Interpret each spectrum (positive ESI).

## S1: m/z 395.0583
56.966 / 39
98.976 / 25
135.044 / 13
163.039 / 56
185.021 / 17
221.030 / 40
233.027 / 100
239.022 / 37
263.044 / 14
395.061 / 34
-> Not annotated. Collision energy 27.5.

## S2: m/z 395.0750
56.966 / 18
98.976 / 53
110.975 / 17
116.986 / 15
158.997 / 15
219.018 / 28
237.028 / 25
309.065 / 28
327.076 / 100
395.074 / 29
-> Unknown. Collision energy 27.5.

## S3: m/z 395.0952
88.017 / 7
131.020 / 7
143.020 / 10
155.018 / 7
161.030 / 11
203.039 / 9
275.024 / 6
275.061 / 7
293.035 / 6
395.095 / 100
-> No annotation. Collision energy 27.5.

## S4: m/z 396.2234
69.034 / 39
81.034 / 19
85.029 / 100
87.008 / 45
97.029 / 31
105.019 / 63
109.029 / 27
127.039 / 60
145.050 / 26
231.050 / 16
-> C17H34NO9+; most likely C17H30O9 as [M+NH4]+. No structure assigned. Likely class: Fatty Acyls. Collision energy 27.5.
Ranked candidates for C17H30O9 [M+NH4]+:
- CCCCCCCCOC1OC(COC(=O)CC(=O)O)C(O)C(O)C1O (in silico), p=0.17
- other, p=0.83
Peak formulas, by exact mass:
- m/z 69.034 C4H5O+
- m/z 81.034 C5H5O+
- m/z 85.029 C4H5O2+
- m/z 87.008 C3H3O3+
- m/z 97.029 C5H5O2+
- m/z 105.019 C3H5O4+
- m/z 109.029 C6H5O2+
- m/z 127.039 C6H7O3+
- m/z 145.050 C6H9O4+

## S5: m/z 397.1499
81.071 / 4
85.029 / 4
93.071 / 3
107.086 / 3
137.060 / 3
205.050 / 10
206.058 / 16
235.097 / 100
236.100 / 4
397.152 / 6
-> C19H25O9+; most likely C19H24O9 as [M+H]+. No structure assigned. Collision energy 27.5.
Peak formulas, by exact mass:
- m/z 205.050 C11H9O4+ loss of C8H16O5
- m/z 206.058 C11H10O4+•
- m/z 235.097 C13H15O4+ loss of C6H10O5
- m/z 397.152 C19H25O9+ precursor

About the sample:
Study organism: Rhynchosia volubilis
Instrument: Q Exactive
Project: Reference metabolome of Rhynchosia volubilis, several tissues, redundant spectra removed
